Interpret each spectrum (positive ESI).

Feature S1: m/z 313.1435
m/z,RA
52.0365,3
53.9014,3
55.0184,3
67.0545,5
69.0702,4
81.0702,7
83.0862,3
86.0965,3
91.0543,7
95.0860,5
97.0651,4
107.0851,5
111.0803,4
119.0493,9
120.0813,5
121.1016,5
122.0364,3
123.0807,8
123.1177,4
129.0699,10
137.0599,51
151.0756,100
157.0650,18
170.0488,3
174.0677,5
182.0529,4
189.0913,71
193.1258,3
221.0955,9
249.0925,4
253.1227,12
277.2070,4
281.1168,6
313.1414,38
Peaks explained: 253.1227 C17H17O2+, 189.0913 C12H13O2+, 157.0650 C11H9O+, 151.0756 C9H11O2+, 137.0599 C8H9O2+, 129.0699 C10H9+. The ion is C19H21O4+. Confidence 1.00. Elutes at 7.5 min.

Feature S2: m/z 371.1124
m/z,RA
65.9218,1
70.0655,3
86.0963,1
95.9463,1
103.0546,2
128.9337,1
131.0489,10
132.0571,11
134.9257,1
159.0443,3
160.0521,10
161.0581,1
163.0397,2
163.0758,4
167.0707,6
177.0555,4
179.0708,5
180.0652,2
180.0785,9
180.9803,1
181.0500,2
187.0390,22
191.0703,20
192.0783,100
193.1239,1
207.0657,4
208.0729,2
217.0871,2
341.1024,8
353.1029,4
Assigned ions: 341.1024 C19H17O6+, 191.0703 C11H11O3+, 187.0390 C11H7O3+, 179.0708 C10H11O3+, 167.0707 C9H11O3+, 131.0489 C9H7O+. C20H19O7+; most likely C20H18O7 as [M+H]+. No structure assigned. Confidence 0.92. Elutes at 8.2 min.
Structure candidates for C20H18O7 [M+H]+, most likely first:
  COc1cc(C2Oc3c(ccc4c3C=CC4=O)OC2CO)cc(OC)c1O (in silico) (7%)
  COc1cc(C2Oc3ccc4c(c3OC2CO)C(=O)C=C4)cc(OC)c1O (in silico) (3%)
  something else (90%)

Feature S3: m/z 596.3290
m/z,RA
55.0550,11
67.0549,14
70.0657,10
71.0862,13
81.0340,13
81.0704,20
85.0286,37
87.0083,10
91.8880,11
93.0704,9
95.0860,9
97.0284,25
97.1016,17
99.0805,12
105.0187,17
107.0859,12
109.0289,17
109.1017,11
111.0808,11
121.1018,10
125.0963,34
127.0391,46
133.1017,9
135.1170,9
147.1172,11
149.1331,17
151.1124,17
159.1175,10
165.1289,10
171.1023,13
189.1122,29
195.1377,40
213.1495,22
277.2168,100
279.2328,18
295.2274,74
Fragment formulas: 295.2274 C18H31O3+, 277.2168 C18H29O2+, 195.1377 C12H19O2+, 127.0391 C6H7O3+, 125.0963 C8H13O+, 85.0286 C4H5O2+. C27H50NO13+; most likely C27H46O13 as [M+NH4]+. No structure assigned. Confidence 0.94. Elutes at 8.5 min.

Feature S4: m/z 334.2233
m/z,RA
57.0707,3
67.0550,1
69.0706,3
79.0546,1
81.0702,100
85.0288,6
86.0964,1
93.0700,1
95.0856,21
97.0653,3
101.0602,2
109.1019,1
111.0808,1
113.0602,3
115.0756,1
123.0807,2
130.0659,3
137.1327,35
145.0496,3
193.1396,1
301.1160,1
Assigned ions: 137.1327 C10H17+, 95.0856 C7H11+, 85.0288 C4H5O2+, 81.0702 C6H9+. C16H32NO6+; most likely C16H28O6 as [M+NH4]+. No structure assigned. Confidence 0.97. Elutes at 8.3 min.
Structure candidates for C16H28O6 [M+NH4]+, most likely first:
  linalool glucoside, C=CC(C)(CCC=C(C)C)OC1OC(CO)C(O)C(O)C1O (9%)
  Geranyl beta-D-glucopyranoside, CC(C)=CCCC(C)=CCOC1OC(CO)C(O)C(O)C1O (6%)
  something else (85%)

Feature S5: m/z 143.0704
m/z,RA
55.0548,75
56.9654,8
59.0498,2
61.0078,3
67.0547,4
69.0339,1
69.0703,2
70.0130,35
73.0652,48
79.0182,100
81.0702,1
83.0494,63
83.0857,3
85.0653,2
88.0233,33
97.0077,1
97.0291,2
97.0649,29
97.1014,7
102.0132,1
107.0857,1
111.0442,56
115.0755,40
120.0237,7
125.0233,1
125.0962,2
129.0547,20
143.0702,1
Fragment formulas: 79.0182 C5H3O+, 55.0548 C4H7+. The ion is C7H11O3+. Possibly formed in the source. Confidence 1.00. Elutes at 7.4 min.

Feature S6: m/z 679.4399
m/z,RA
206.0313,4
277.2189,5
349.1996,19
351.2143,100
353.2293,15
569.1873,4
The ion is C36H64NaO10+. Another ion of the same compound would help confirm this. Confidence 0.96. Elutes at 8.9 min.

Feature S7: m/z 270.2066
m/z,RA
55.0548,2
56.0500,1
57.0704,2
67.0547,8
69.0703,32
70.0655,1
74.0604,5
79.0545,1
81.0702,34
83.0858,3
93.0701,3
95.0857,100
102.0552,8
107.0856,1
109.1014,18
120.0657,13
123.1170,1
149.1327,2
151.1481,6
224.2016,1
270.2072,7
Peaks explained: 95.0857 C7H11+, 81.0702 C6H9+. C15H28NO3+; most likely C15H27NO3 as [M+H]+. No structure assigned. Confidence 0.91. Elutes at 8.5 min.

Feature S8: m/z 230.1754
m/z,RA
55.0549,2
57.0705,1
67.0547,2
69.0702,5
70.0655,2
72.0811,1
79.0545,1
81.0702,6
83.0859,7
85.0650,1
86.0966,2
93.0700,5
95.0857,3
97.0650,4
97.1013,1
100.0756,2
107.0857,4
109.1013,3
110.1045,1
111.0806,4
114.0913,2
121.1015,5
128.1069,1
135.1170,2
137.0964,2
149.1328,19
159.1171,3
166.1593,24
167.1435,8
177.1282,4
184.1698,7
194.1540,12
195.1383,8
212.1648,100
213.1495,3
C12H24NO3+; most likely C12H23NO3 as [M+H]+. No structure assigned. Confidence 0.98. Elutes at 8.3 min.
Structure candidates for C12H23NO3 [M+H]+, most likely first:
  12-amino-12-oxododecanoic acid, NC(=O)CCCCCCCCCCC(=O)O (in silico) (21%)
  something else (79%)

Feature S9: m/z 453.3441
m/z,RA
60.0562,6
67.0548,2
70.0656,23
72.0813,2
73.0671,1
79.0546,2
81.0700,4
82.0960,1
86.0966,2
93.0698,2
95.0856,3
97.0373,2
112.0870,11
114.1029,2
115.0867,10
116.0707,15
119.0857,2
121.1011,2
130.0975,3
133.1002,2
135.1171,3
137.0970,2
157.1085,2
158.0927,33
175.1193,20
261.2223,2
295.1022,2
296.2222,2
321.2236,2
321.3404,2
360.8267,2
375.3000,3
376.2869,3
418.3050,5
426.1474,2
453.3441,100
Assigned ions: 175.1193 C6H15N4O2+, 158.0927 C6H12N3O2+, 116.0707 C5H10NO2+, 70.0656 C4H8N+. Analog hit: FA 19:2 amide of arginine | [M+H]+ | delta +1.9793 | +O -CH2. Likely C24H44N4O4, observed as [M+H]+. Treat the relationship as a lead only. Elutes at 8.6 min.

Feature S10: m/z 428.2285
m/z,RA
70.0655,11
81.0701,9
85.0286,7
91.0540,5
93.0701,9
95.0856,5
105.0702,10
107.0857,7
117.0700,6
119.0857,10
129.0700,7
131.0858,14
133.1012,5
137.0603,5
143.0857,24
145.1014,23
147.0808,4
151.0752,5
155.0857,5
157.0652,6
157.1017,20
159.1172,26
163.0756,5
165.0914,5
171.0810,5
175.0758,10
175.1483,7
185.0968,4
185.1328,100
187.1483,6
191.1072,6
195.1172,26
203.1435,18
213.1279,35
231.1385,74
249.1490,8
Fragment formulas: 231.1385 C15H19O2+, 213.1279 C15H17O+, 195.1172 C15H15+, 185.1328 C14H17+, 159.1172 C12H15+, 143.0857 C11H11+. C21H34NO8+; most likely C21H30O8 as [M+NH4]+. No structure assigned. Confidence 0.99. Elutes at 7.6 min.

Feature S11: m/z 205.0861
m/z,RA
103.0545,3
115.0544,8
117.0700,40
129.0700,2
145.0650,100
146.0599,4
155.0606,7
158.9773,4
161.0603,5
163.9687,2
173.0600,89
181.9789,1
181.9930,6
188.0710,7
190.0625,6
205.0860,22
Main product ions: 173.0600 C11H9O2+, 145.0650 C10H9O+. The ion is C12H13O3+. Confidence 1.00. Elutes at 8.0 min.

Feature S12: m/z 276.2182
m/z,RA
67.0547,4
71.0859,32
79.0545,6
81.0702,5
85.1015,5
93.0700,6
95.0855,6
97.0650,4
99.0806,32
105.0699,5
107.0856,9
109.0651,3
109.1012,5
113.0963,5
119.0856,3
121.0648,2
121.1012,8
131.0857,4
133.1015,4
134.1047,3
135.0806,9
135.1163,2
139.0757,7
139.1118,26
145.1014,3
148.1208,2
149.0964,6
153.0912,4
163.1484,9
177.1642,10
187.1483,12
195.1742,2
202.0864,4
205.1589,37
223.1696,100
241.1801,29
Fragments: 241.1801 C14H25O3+, 223.1696 C14H23O2+, 205.1589 C14H21O+, 139.1118 C9H15O+, 99.0806 C6H11O+, 71.0859 C5H11+. Ion formula probably C14H30NO4+. Confidence 0.78. Elutes at 8.3 min.

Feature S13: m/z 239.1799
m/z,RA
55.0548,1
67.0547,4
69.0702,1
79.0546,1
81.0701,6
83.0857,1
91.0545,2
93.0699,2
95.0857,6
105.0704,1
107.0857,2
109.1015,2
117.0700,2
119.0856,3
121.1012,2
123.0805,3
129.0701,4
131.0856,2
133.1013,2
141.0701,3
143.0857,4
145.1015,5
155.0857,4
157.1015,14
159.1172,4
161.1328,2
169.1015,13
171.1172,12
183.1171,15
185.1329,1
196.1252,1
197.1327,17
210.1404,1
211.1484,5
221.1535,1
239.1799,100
Fragment formulas: 197.1327 C15H17+, 183.1171 C14H15+, 169.1015 C13H13+, 157.1015 C12H13+. The ion is C18H23+. Confidence 0.96. Elutes at 8.7 min.

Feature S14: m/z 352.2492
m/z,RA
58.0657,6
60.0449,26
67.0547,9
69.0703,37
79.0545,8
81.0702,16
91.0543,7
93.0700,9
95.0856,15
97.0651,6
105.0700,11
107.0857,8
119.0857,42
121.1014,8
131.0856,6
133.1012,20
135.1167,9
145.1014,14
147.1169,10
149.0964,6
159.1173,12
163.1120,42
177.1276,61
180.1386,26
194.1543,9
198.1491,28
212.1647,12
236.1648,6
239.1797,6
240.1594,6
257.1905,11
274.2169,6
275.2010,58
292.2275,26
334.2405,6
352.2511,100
Ion formula probably C20H34NO4+. Confidence 0.53. Elutes at 8.7 min.

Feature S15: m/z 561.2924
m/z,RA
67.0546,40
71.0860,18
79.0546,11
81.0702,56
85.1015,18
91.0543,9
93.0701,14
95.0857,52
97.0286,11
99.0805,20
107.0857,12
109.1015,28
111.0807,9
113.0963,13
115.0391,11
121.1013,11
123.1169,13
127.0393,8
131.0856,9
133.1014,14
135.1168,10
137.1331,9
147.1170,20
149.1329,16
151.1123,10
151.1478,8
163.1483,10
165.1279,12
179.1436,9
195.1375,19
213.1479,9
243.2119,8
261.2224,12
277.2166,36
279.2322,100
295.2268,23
The ion is C27H45O12+. Likely class: Fatty Acyls. Confidence 0.95. Elutes at 8.5 min.

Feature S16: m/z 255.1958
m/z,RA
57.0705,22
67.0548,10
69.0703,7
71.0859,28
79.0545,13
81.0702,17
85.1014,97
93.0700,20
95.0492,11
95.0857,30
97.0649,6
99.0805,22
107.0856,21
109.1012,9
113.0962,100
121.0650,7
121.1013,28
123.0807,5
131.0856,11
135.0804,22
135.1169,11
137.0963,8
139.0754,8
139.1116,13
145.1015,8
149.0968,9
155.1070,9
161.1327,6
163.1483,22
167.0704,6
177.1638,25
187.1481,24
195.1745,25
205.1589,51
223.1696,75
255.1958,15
Fragment formulas: 113.0962 C7H13O+, 85.1014 C6H13+. The ion is C15H27O3+. Confidence 1.00. Elutes at 8.4 min.

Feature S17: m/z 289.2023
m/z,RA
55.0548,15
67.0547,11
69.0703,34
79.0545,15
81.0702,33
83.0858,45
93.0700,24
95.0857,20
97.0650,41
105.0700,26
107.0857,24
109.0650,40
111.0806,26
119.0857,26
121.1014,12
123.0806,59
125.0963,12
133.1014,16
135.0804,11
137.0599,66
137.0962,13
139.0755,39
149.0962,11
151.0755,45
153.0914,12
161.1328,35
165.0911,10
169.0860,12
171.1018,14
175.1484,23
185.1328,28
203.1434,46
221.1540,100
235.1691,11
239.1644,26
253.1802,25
Assigned ions: 221.1540 C14H21O2+, 203.1434 C14H19O+, 137.0599 C8H9O2+, 123.0806 C8H11O+. Best formula C14H24O4 as [M+CH3OH+H]+; not identified further. Elutes at 7.8 min.

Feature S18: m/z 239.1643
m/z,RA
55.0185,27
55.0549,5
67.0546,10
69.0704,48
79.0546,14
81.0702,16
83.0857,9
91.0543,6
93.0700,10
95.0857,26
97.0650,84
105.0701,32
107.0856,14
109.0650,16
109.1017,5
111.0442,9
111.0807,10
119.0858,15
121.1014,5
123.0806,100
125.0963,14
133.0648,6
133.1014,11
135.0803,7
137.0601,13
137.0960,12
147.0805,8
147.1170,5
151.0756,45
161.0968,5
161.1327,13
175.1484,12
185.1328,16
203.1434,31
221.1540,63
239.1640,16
Level 3: related to the [M+H-H2O]+ ion of 5-hydroxyculmorin, CC1(C)C(O)CCC2(C)C3C(O)CC2(C)C(O)C31, with +O -CH2 (+1.9793 Da). Ion formula C14H23O3+. The formula is firmer than the structure. Elutes at 7.5 min.

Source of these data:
Source: Bacteroides thetaiotaomicron
Acquired on: Q Exactive
Study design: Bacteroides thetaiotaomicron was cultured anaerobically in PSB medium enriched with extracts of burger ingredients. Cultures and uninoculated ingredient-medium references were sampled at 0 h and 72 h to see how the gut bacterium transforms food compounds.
Strain: VPI-5482
Treatment: Lettuce extract
Extract: C18 SPE, methanol-water (1:1)
Method: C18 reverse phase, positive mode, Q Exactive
Time: 0 h
Medium: PSB
Study: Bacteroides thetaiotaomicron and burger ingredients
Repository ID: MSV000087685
